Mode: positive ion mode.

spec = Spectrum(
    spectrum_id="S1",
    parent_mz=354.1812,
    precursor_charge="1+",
    peaks=[(146.060, 116, "C9H8NO+"), (148.076, 120, "C9H10NO+"), (158.060, 43, "C10H8NO+"), (160.076, 259, "C10H10NO+"), (174.091, 69, "C11H12NO+"), (189.102, 322, "C11H13N2O+"), (191.118, 297, "C11H15N2O+"), (217.097, 999, "C12H13N2O2+"), (235.108, 286, "C12H15N2O3+"), (354.181, 832, "C20H24N3O3+ precursor")]
)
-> C20H23N3O3, [M+H]+: CCOc1ccc(NC(=O)N2CC3CC(C2)c2cccc(=O)n2C3)cc1 or an isomer (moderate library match). Class: Alkaloids and derivatives > Lupin alkaloids. RT 148 s.

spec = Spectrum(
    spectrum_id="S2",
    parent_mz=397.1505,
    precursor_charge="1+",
    peaks=[(120.081, 323, "C8H10N+"), (147.055, 239, "C8H7N2O+"), (149.071, 341, "C8H9N2O+"), (166.086, 75), (175.050, 384, "C9H7N2O2+"), (203.081, 438, "C11H11N2O2+"), (204.076, 999, "C10H10N3O2+"), (232.072, 403, "C11H10N3O3+"), (275.128, 85), (276.131, 94)]
)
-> [M+H]+ of C20H20N4O5; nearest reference O=C1CN(C(=O)NCC(=O)NC(Cc2ccccc2)C(=O)O)c2ccccc2N1, or a close isomer. Compound class: Carboxylic acids and derivatives. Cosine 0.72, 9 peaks. RT 151 s.

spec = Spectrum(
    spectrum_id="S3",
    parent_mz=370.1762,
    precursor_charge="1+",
    peaks=[(146.060, 118, "C9H8NO+"), (148.076, 68, "C9H10NO+"), (160.076, 252, "C10H10NO+"), (174.091, 67, "C11H12NO+"), (180.065, 190, "C9H10NO3+"), (189.102, 317, "C11H13N2O+"), (191.118, 227, "C11H15N2O+"), (217.097, 999, "C12H13N2O2+"), (235.108, 264, "C12H15N2O3+"), (370.176, 626, "C20H24N3O4+ precursor")]
)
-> C20H23N3O4, [M+H]+: COc1ccc(NC(=O)N2CC3CC(C2)c2cccc(=O)n2C3)c(OC)c1 or an isomer (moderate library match). Could also be COc1ccc(OC)c(NC(=O)N2CC3CC(C2)c2cccc(=O)n2C3)c1. (Alkaloids and derivatives > Lupin alkaloids). RT 154 s.

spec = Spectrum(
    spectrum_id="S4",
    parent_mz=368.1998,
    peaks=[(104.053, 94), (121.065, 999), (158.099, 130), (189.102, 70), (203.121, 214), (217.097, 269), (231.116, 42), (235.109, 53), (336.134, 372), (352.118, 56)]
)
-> Unassigned. RT 155 s.

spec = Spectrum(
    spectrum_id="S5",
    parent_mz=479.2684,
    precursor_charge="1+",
    peaks=[(56.050, 111), (104.053, 243, "C4H10NS+ (piece *C(N)CCSC)"), (112.076, 343, "C6H10NO+"), (121.065, 999, "C8H9O+ methoxybenzyl"), (183.149, 127, "C10H19N2O+"), (211.144, 190, "C11H19N2O2+"), (237.160, 54, "C13H21N2O2+ (piece *NC(C(=O)NCc1ccc(OC)cc1)C(C)C)"), (342.184, 106, "C16H28N3O3S+ (piece *C(=O)C(NC(=O)C1CCN(C(=O)C(N)CCSC)CC1)C(C)C)"), (348.228, 274, "C19H30N3O3+ (piece *N1CCC(C(=O)NC(C(=O)NCc2ccc(OC)cc2)C(C)C)CC1)"), (479.268, 264, "C24H39N4O4S+ precursor")]
)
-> Level 2: C24H38N4O4S | [M+H]+ | COc1ccc(CNC(=O)C(NC(=O)C2CCN(C(=O)C(N)CCSC)CC2)C(C)C)cc1. Compound class: Organic acids and derivatives > Carboxylic acids and derivatives. RT 157 s.

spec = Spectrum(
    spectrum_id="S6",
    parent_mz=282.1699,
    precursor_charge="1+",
    peaks=[(159.117, 206, "C12H15+"), (187.111, 144, "C13H15O+ loss of C2H9NO3"), (201.127, 254, "C14H17O+ loss of CH7NO3"), (219.138, 325, "C14H19O2+ loss of CH5NO2"), (229.122, 326, "C15H17O2+ loss of 2 H2O + NH3"), (246.149, 999, "C15H20NO2+ loss of 2 H2O"), (247.133, 658, "C15H19O3+ loss of H2O + NH3"), (264.159, 665, "C15H22NO3+ loss of H2O"), (265.143, 289, "C15H21O4+ loss of NH3"), (282.171, 205, "C15H24NO4+ precursor")]
)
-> [M+H]+, C15H23NO4, CC1CC(C)C(=O)C(C(O)CC2CC(=O)N=C(O)C2)C1, Cycloheximide [level 2]. (Organoheterocyclic compounds / Piperidines). RT 159 s.

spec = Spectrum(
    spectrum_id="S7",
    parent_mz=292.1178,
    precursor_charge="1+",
    peaks=[(84.045, 241, "C4H6NO+"), (91.054, 999, "C7H7+"), (98.060, 74, "C5H8NO+"), (107.049, 228, "C7H7O+"), (126.055, 490, "C6H8NO2+"), (138.055, 243, "C7H8NO2+"), (149.060, 737, "C9H9O2+"), (168.065, 75, "C8H10NO3+"), (186.076, 77, "C8H12NO4+"), (292.119, 85, "C15H18NO5+ precursor")]
)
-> Composition C15H18NO5+; not identified further. Likely class: Pyranodioxins. RT 159 s.
Candidates, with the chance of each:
CC(=O)NC1C(O)OC2COC(c3ccccc3)OC2C1O as [M+H-H2O]+ (30%)
CC1=NC2C(O1)OC1COC(c3ccccc3)OC1C2O as [M+H]+ (15%)
CC(=O)NC1COC2COC(c3ccccc3)OC2C1=O as [M+H]+ (4%)
not listed (51%)

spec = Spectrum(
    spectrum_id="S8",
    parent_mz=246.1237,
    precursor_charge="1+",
    peaks=[(119.060, 87, "C7H7N2+"), (121.076, 507, "C7H9N2+"), (147.055, 999, "C8H7N2O+ loss of C5H9NO"), (149.071, 26), (175.050, 298, "C9H7N2O2+ loss of C4H9N"), (193.061, 88), (218.128, 41, "C12H16N3O+ loss of CO"), (246.124, 514, "C13H16N3O2+ precursor")]
)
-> Composition C13H16N3O2+; not identified further. Likely class: Carboxylic acids and derivatives. RT 160 s.

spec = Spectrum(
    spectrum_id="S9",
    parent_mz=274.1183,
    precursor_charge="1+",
    peaks=[(109.045, 54), (120.081, 47, "C8H10N+"), (121.076, 409, "C7H9N2+"), (147.055, 994, "C8H7N2O+"), (175.050, 407, "C9H7N2O2+ loss of C5H9NO"), (193.061, 97, "C9H9N2O3+ loss of C5H7N"), (218.129, 62, "C12H16N3O+ loss of C2O2"), (232.145, 192), (246.123, 999, "C13H16N3O2+ loss of CO"), (253.101, 88)]
)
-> Ion formula probably C14H16N3O3+. RT 161 s.
Candidates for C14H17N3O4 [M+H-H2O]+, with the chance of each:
CC(C)C(NC(=O)N1CC(=O)Nc2ccccc21)C(=O)O (28%)
CCCC(NC(=O)N1CC(=O)Nc2ccccc21)C(=O)O (3%)
not listed (69%)

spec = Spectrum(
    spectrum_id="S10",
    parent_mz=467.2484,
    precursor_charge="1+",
    peaks=[(56.050, 277), (61.011, 106), (104.053, 551, "C4H10NS+"), (112.076, 999, "C6H10NO+"), (183.149, 341, "C10H19N2O+"), (211.144, 431, "C11H19N2O2+"), (225.140, 240, "C12H18FN2O+"), (336.208, 669, "C18H27FN3O2+"), (342.185, 186, "C16H28N3O3S+"), (467.248, 467, "C23H36FN4O3S+ precursor")]
)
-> Level 3: C23H35FN4O3S | [M+H]+ | CSCCC(N)C(=O)N1CCC(C(=O)NC(C(=O)NCc2ccccc2F)C(C)C)CC1 or isomer. RT 164 s.

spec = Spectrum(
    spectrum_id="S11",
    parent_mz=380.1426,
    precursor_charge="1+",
    peaks=[(103.054, 44, "C8H7+"), (131.049, 758, "C9H7O+"), (148.075, 52, "C9H10NO+"), (160.075, 59, "C10H10NO+"), (191.118, 999, "C11H15N2O+"), (217.097, 38), (233.074, 357, "C12H13N2OS+"), (250.101, 367, "C12H16N3OS+"), (276.080, 32, "C13H14N3O2S+"), (380.142, 473, "C21H22N3O2S+ precursor")]
)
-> [M+H]+ of C21H21N3O2S; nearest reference O=C(C=Cc1ccccc1)NC(=S)N1CC2CC(C1)c1cccc(=O)n1C2, or a close isomer. Belongs to Alkaloids and derivatives > Lupin alkaloids. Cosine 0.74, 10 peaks. RT 165 s.

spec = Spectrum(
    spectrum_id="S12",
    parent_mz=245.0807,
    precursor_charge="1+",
    peaks=[(181.101, 58), (199.111, 50), (203.070, 999, "C12H11O3+ loss of C2H2O"), (217.086, 151, "C13H13O3+ loss of CO"), (227.106, 33), (245.081, 206, "C14H13O4+ precursor")]
)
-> Composition C14H13O4+; not identified further. RT 167 s.

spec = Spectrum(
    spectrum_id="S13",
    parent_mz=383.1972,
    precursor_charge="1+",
    peaks=[(112.075, 33), (129.102, 57, "C6H13N2O+"), (155.016, 44), (159.067, 38), (174.091, 999, "C11H12NO+"), (178.086, 33), (210.113, 39), (222.113, 220, "C12H16NO3+"), (227.093, 35), (383.196, 400, "C22H27N2O4+ precursor")]
)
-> Composition C22H27N2O4+; not identified further. RT 168 s.

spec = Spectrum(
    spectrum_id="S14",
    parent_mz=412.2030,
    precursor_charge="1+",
    peaks=[(123.060, 85, "C8H8F+"), (191.118, 211, "C11H15N2O+"), (222.092, 115, "C12H13FNO2+"), (245.128, 152, "C14H17N2O2+"), (273.123, 999, "C15H17N2O3+"), (412.203, 82, "C23H27FN3O3+ precursor")]
)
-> Level 3: C23H26FN3O3 | [M+H]+ | O=C(CCC(=O)N1CC2CC(C1)c1cccc(=O)n1C2)NCCc1ccccc1F or isomer. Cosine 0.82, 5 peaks. RT 169 s.

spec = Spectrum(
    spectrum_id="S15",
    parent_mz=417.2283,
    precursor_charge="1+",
    peaks=[(58.066, 210), (160.076, 50, "C10H10NO+"), (170.096, 567, "C12H12N+"), (172.112, 86, "C12H14N+"), (203.118, 999, "C12H15N2O+"), (209.107, 207, "C14H13N2+"), (246.123, 40, "C13H16N3O2+"), (248.139, 372, "C13H18N3O2+"), (399.218, 241, "C25H27N4O+ loss of H2O"), (417.229, 441, "C25H29N4O2+ precursor")]
)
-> C25H28N4O2, [M+H]+: Cc1ccc2[nH]c3c(c2c1)CN(C(=O)CN1CC2CC(C1)c1cccc(=O)n1C2)CC3 or an isomer (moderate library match). Belongs to Alkaloids and derivatives / Lupin alkaloids. RT 170 s.

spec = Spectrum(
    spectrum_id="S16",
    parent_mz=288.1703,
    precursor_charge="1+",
    peaks=[(113.948, 41), (146.060, 55, "C9H8NO+"), (160.075, 163, "C10H10NO+"), (174.092, 53), (189.102, 191, "C11H13N2O+ loss of C5H9NO"), (191.118, 84, "C11H15N2O+ loss of C5H7NO"), (217.097, 755, "C12H13N2O2+ loss of C4H9N"), (235.108, 275), (260.139, 91, "C14H18N3O2+ loss of C2H4"), (288.170, 999, "C16H22N3O2+ precursor")]
)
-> Likely formula C16H21N3O2 ([M+H]+, ion C16H22N3O2+). Likely class: Lupin alkaloids. RT 171 s.
Candidates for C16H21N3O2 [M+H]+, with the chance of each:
O=C(NC1CCC1)N1CC2CC(C1)c1cccc(=O)n1C2 (in silico) (17%)
not listed (83%)

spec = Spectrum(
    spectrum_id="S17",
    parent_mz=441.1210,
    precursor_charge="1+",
    peaks=[(148.076, 48, "C9H10NO+"), (185.843, 22), (191.118, 802, "C11H15N2O+"), (223.016, 999, "C11H8ClO3+"), (251.010, 187, "C12H8ClO4+"), (294.114, 21), (441.121, 418, "C23H22ClN2O5+ precursor")]
)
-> Likely formula C23H21ClN2O5 ([M+H]+, ion C23H22ClN2O5+). Likely class: Lupin alkaloids. RT 174 s.
Candidates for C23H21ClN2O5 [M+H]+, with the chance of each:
Cc1c(CC(=O)N2CC3CC(C2)c2cccc(=O)n2C3)c(=O)oc2cc(O)c(Cl)cc12 (30%)
not listed (70%)

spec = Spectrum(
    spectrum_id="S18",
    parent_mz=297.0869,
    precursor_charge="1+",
    peaks=[(208.063, 31, "C13H8N2O+•"), (232.929, 16), (236.058, 156, "C14H8N2O2+•"), (250.938, 15), (253.060, 92, "C14H9N2O3+ loss of C2H4O"), (264.053, 182, "C15H8N2O3+•"), (267.040, 82), (281.055, 41, "C15H9N2O4+ loss of CH4"), (282.063, 187, "C15H10N2O4+•"), (297.087, 999, "C16H13N2O4+ precursor")]
)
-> Likely formula C16H12N2O4 ([M+H]+, ion C16H13N2O4+). Likely class: Indolonaphthyridine alkaloids. RT 174 s.
Candidates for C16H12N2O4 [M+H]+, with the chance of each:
COc1c(OC)c2nccc3c4cc(O)ccc4n(c1=O)c23 (19%)
2-Hydroxy-4,5-dimethoxy-canthin-6-one, COc1c(OC)c2nc(O)cc3c4ccccc4n(c1=O)c23 (9%)
not listed (72%)

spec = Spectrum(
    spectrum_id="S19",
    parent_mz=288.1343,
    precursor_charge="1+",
    peaks=[(119.969, 30), (160.075, 47, "C10H10NO+"), (189.102, 86, "C11H13N2O+ loss of C4H5NO2"), (191.117, 68, "C11H15N2O+ loss of C4H3NO2"), (217.097, 496, "C12H13N2O2+ loss of C3H5NO"), (234.124, 999, "C12H16N3O2+ loss of C3H2O"), (235.108, 382, "C12H15N2O3+ loss of C3H3N"), (246.124, 616, "C13H16N3O2+ loss of C2H2O"), (260.140, 64, "C14H18N3O2+ loss of CO"), (288.134, 935, "C15H18N3O3+ precursor")]
)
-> Ion formula probably C15H18N3O3+. RT 175 s.

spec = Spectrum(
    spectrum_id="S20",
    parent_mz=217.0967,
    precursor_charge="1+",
    peaks=[(72.045, 97, "C3H6NO+"), (132.044, 48, "C8H6NO+ loss of C4H7NO"), (146.060, 238, "C9H8NO+ loss of C3H5NO"), (158.060, 74, "C10H8NO+ loss of C2H5NO"), (160.076, 358, "C10H10NO+ loss of C2H3NO"), (172.075, 110, "C11H10NO+ loss of CH3NO"), (174.091, 297, "C11H12NO+ loss of HNCO"), (188.071, 75, "C11H10NO2+ loss of CH3N"), (189.102, 242, "C11H13N2O+ loss of CO"), (217.097, 999, "C12H13N2O2+ precursor")]
)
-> Composition C12H13N2O2+; not identified further. RT 177 s.

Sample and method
Instrument: Q Exactive
Preparation in this study: Natural product library mixture, with and without UV exposure, analysed by LC-MS on a Q Exactive.
Material: natural products mixture
Treatment: no UV (control)
Data set: NIH Natural products mixture exposed to UV light
Keywords: Natural Products
